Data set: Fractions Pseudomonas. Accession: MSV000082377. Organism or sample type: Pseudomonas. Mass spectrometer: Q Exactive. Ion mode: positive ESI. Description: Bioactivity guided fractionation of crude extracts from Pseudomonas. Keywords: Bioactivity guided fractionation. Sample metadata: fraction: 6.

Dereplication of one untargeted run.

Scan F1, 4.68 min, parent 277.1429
129.069:303[C10H9+] 145.101:268[C11H13+] 155.085:999[C12H11+] 181.101:380[C14H13+] 183.080:600[C13H11O+] 199.111:906[C14H15O+] 201.090:345[C13H13O2+] 217.122:505[C14H17O2+] 219.102:362[C13H15O3+] 259.133:315[C16H19O3+]
ID: Ion formula C16H21O4+; adduct and structure open. (p = 0.99)

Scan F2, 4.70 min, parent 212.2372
83.086:365[C6H11+] 85.101:20[C6H13+] 97.101:239[C7H13+] 111.117:65[C8H15+] 212.237:999[precursor]
ID: Ion formula C14H30N+; adduct and structure open. (p = 1.00)

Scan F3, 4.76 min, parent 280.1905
140.143:52[C9H18N+] 182.154:609[C11H20NO+] 252.195:185[C15H26NO2+] 262.180:85[C16H24NO2+] 280.190:999[precursor]
ID: Ion formula C16H26NO3+; adduct and structure open. (p = 0.94)

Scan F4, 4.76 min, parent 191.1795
83.085:165[C6H11+] 91.054:149[C7H7+] 93.070:214[C7H9+] 105.070:101[C8H9+] 107.085:496[C8H11+] 119.085:296[C9H11+] 121.101:326[C9H13+] 135.117:999[C10H15+] 149.132:134[C11H17+] 191.179:189[precursor]
ID: Ion formula C14H23+; adduct and structure open. May be an in-source fragment. (p = 1.00)

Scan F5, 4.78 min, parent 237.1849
93.070:61[C7H9+] 97.028:321[C5H5O2+] 125.060:70[C7H9O2+] 149.096:84[C10H13O+] 155.107:75[C9H15O2+] 167.106:999[C10H15O2+] 181.122:96[C11H17O2+] 185.117:495 219.174:64[C15H23O+] 237.185:999[precursor]
ID: Ion formula C15H25O2+; adduct and structure open. (p = 1.00)

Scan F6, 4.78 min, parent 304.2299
81.070:125[C6H9+] 95.085:137[C7H11+] 109.101:148[C8H13+] 121.101:189[C9H13+] 135.117:244[C10H15+] 191.179:536[C14H23+] 209.190:292[C14H25O+] 227.201:181[C14H27O2+] 256.263:111[C16H34NO+] 287.203:999[C16H31O2S+]
ID: Ion formula C16H34NO2S+; adduct and structure open. (p = 0.92)

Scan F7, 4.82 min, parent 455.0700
143.010:50[C7H4NaO2+] 230.024:254 248.035:522 317.039:60 335.048:131 455.069:999[precursor]
ID: Likely formula C20H20N2O5S2 ([M+Na]+, ion C20H20N2NaO5S2+). This ion alone may not settle the call. (p = 0.92)

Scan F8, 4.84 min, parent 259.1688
129.070:67[C10H9+] 131.085:44[C10H11+] 143.085:999[C11H11+] 145.101:95[C11H13+] 181.101:59[C14H13+] 199.111:318[C14H15O+] 209.132:255[C16H17+] 227.143:290[C16H19O+] 259.170:79[precursor]
ID: Ion formula C17H23O2+; adduct and structure open. (p = 1.00)

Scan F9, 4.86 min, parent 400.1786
88.021:160[C3H6NS+] 102.055:999[C4H8NO2+] 134.027:940[C4H8NO2S+] 146.027:712[C5H8NO2S+] 227.074:265[C11H15O3S+] 274.076:207[C11H16NO5S+] 297.114:136[C15H21O4S+] 298.110:552[C14H20NO4S+] 330.137:123[C15H24NO5S+] 400.178:397[precursor]
ID: Likely formula C19H29NO6S ([M+H]+, ion C19H30NO6S+). Class: Carboxylic acids and derivatives. (p = 0.91)

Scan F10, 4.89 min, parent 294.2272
87.044:842[C4H7O2+] 97.101:55[C7H13+] 115.112:999[C7H15O+] 117.091:293[C6H13O2+] 173.153:730[C10H21O2+] 249.207:128[C13H29O4+] 277.200:134[C14H29O5+]
ID: Likely formula C14H28O5 ([M+NH4]+, ion C14H32NO5+). (p = 0.98).
Chance of each structure for C14H28O5 [M+NH4]+: 2-[2-(2-butoxypropoxy)propoxy]propyl formate, CCCCOC(C)COC(C)COC(C)COC=O, p=9%; CCCCOCC(C)OCC(C)OCC(C)OC=O (in silico), p=7%; CCCCOCCCOCCCOCCCOC=O (in silico), p=3%; 2-[2-(2-butan-2-yloxypropoxy)propoxy]propyl formate, CCC(C)OC(C)COC(C)COC(C)COC=O, p=3%; not listed, p=78%

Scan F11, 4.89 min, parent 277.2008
87.044:999[C4H7O2+] 100.022:120 115.112:470[C7H15O+] 117.091:132[C6H13O2+] 173.153:259[C10H21O2+] 189.830:54 219.988:281 224.893:57
ID: Likely formula C14H28O5 ([M+H]+, ion C14H29O5+). (p = 0.97)

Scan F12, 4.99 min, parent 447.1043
120.044:82[C7H6NO+] 137.005:151[C7H5OS+] 178.032:250[C9H8NOS+] 208.042:999[C10H10NO2S+] 222.058:71[C11H12NO2S+] 278.030:57[C13H12NO2S2+] 415.078:287[C20H19N2O4S2+] 429.093:69[C21H21N2O4S2+]
ID: Likely formula C21H22N2O5S2 ([M+H]+, ion C21H23N2O5S2+). (p = 0.99)

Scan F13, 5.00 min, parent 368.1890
170.026:64[C7H8NO2S+] 184.115:181[C10H18NS+] 212.110:566[C11H18NOS+] 240.105:999[C12H18NO2S+] 266.120:287[C14H20NO2S+] 298.146:932[C15H24NO3S+] 368.188:71[precursor]
ID: Likely formula C19H29NO4S ([M+H]+, ion C19H30NO4S+). (p = 0.78)

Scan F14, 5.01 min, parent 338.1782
153.037:125[C8H9OS+] 193.072:65[C10H11NO3+•] 221.104:145[C12H15NO3+•] 262.143:46[C15H20NO3+] 292.192:79 305.198:48[C18H27NO3+•] 307.136:45[C17H23O3S+] 310.183:88[C17H28NO2S+] 320.166:50[C18H26NO2S+] 338.178:999[precursor]
ID: Tentative composition C18H28NO3S+. (p = 0.56)

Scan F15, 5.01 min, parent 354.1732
221.104:436[C12H15NO3+•] 224.074:252[C11H14NO2S+] 225.058:795[C11H13O3S+] 290.175:999[C17H24NO3+] 294.152:527[C16H24NO2S+] 295.133:417 306.152:518[C17H24NO2S+] 308.166:956[C17H26NO2S+] 321.174:519 354.174:985[precursor]
ID: Likely formula C18H27NO4S ([M+H]+, ion C18H28NO4S+). (p = 0.78)

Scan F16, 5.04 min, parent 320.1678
216.102:445[C13H14NO2+] 217.110:61 235.066:67 248.074:113[C13H14NO2S+] 250.089:167[C13H16NO2S+] 263.133:68 287.187:567[C18H25NO2+•] 292.172:935[C17H26NOS+] 305.144:680[C17H23NO2S+•] 320.167:999[precursor]
ID: Tentative composition C18H26NO2S+. (p = 0.57)

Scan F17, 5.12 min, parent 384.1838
102.055:389[C4H8NO2+] 134.027:321[C4H8NO2S+] 146.027:952[C5H8NO2S+] 193.032:312[C10H9O2S+] 211.043:380[C10H11O3S+] 280.191:252[C16H26NO3+] 283.063:605[C13H15O5S+] 338.178:394[C18H28NO3S+] 366.043:336 384.184:999[precursor]
ID: Likely formula C19H29NO5S ([M+H]+, ion C19H30NO5S+). (p = 0.96)

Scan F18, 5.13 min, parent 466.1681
178.032:999[C9H8NOS+] 181.101:484[C14H13+] 195.116:50[C15H15+] 206.027:625[C10H8NO2S+] 208.043:51[C10H10NO2S+] 224.037:114[C10H10NO3S+] 288.037:184 448.157:295[C26H26NO4S+]
ID: Ion formula C26H28NO5S+; adduct and structure open. (p = 0.93)

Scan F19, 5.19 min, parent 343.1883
81.070:18[C6H9+] 105.033:189[C7H5O+] 163.075:200[C10H11O2+] 181.134:16 189.069:17 205.767:15 343.189:999[precursor]
ID: Ion formula C21H27O4+; adduct and structure open. (p = 1.00)

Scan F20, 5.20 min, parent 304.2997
91.054:460[C7H7+] 212.237:248[C14H30N+] 304.299:999[precursor]
ID: Benzododecinium, CCCCCCCCCCCC[N+](C)(C)Cc1ccccc1 or a close isomer (C21H38N, [M]+). (p = 0.97).
Chance of each structure for C21H38N [M]+: Benzododecinium, CCCCCCCCCCCC[N+](C)(C)Cc1ccccc1, p=97%; not listed, p=3%

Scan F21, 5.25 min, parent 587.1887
146.027:60[C5H8NO2S+] 153.037:79[C8H9OS+] 176.016:61[C9H6NOS+] 222.022:999[C10H8NO3S+] 259.053:47 283.062:164[C13H15O5S+] 287.048:254 305.059:463 338.178:211[C18H28NO3S+]
ID: Likely formula C29H34N2O7S2 ([M+H]+, ion C29H35N2O7S2+). (p = 0.94)

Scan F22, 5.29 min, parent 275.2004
95.085:209[C7H11+] 109.101:38[C8H13+] 133.101:145[C10H13+] 151.112:30[C10H15O+] 199.148:36[C15H19+] 217.159:74[C15H21O+] 229.195:47[C17H25+] 233.190:52[C16H25O+] 257.190:87[C18H25O+] 275.200:999[precursor]
ID: Ion formula C18H27O2+; adduct and structure open. (p = 0.99)

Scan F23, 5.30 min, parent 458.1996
120.044:192[C7H6NO+] 137.006:131[C7H5OS+] 154.032:251[C7H8NOS+] 190.032:340[C10H8NOS+] 287.164:117[C18H23O3+] 305.174:80[C18H25O4+] 321.150:108[C18H25O3S+] 412.193:184[C24H30NO3S+] 440.189:999[C25H30NO4S+] 458.202:118[precursor]
ID: Likely formula C25H31NO5S ([M+H]+, ion C25H32NO5S+). (p = 0.93)

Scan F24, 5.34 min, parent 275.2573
85.101:999[C6H13+] 89.060:422 99.117:44[C7H15+] 107.070:414[C4H11O3+]
ID: Likely formula C16H34O3 ([M+H]+, ion C16H35O3+). (p = 0.99).
Chance of each structure for C16H34O3 [M+H]+: 2-(2-dodecoxyethoxy)ethanol, CCCCCCCCCCCCOCCOCCO, p=30%; not listed, p=70%

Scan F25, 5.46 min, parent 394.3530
85.101:472[C6H13+] 87.044:45[C4H7O2+] 89.060:999 107.070:78[C4H11O3+] 133.086:560 151.097:95[C6H15O4+] 177.112:133 195.122:898[C8H19O5+] 377.326:520[C21H45O5+]
ID: Likely formula C21H44O5 ([M+NH4]+, ion C21H48NO5+). (p = 0.99).
Chance of each structure for C21H44O5 [M+NH4]+: 2-[2-[2-(2-tridecoxyethoxy)ethoxy]ethoxy]ethanol, CCCCCCCCCCCCCOCCOCCOCCOCCO, p=39%; 2-[2-[2-[2-(11-methyldodecoxy)ethoxy]ethoxy]ethoxy]ethanol, CC(C)CCCCCCCCCCOCCOCCOCCOCCO, p=11%; CCCCCCCCCC(C)CCOCCOCCOCCOCCO (in silico), p=3%; not listed, p=47%

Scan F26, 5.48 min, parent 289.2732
85.101:999[C6H13+] 89.060:508 99.117:62[C7H15+] 107.070:477[C4H11O3+]
ID: Ion formula C17H37O3+; adduct and structure open. (p = 1.00)

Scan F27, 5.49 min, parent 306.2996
85.101:999[C6H13+] 89.060:656 99.117:93[C7H15+] 107.070:985[C4H11O3+] 113.132:71[C8H17+] 289.273:212[C17H37O3+]
ID: Likely formula C17H36O3 ([M+NH4]+, ion C17H40NO3+). Class: Organooxygen compounds. (p = 0.94).
Chance of each structure for C17H36O3 [M+NH4]+: 2-(2-tridecoxyethoxy)ethanol, CCCCCCCCCCCCCOCCOCCO, p=16%; 2-[2-(11-methyldodecoxy)ethoxy]ethanol, CC(C)CCCCCCCCCCOCCOCCO, p=8%; CCC(C)CCCCCCCCCOCCOCCO (in silico), p=3%; not listed, p=73%

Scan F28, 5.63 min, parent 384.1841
102.055:293[C4H8NO2+] 134.027:455[C4H8NO2S+] 146.026:127[C5H8NO2S+] 153.037:112[C8H9OS+] 193.032:473[C10H9O2S+] 211.042:328[C10H11O3S+] 283.063:643[C13H15O5S+] 338.178:493[C18H28NO3S+] 353.141:229[C18H25O5S+] 384.183:999[precursor]
ID: Tentative composition C19H30NO5S+. (p = 0.65)

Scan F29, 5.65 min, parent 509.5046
226.216:150[C14H28NO+] 253.264:255[C16H33N2+] 254.248:898[C16H32NO+] 271.274:200[C16H35N2O+] 281.295:263[C18H37N2+] 282.279:999[C18H36NO+] 299.306:178[C18H39N2O+] 309.325:54[C20H41N2+] 310.309:176[C20H40NO+] 509.501:83[precursor]
ID: Likely formula C32H64N2O2 ([M+H]+, ion C32H65N2O2+). (p = 0.94).
Chance of each structure for C32H64N2O2 [M+H]+: N-[2-(tetradecanoylamino)ethyl]hexadecanamide, CCCCCCCCCCCCCCCC(=O)NCCNC(=O)CCCCCCCCCCCCC, p=50%; not listed, p=50%

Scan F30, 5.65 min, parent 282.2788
81.070:299[C6H9+] 83.086:538[C6H11+] 95.085:370[C7H11+] 97.101:539[C7H13+] 111.117:282[C8H15+] 121.101:276[C9H13+] 135.117:329[C10H15+] 247.242:421[C18H31+] 265.252:325[C18H33O+] 282.279:999[precursor]
ID: Ion formula C18H36NO+; adduct and structure open. Class: Fatty Acyls. (p = 1.00)
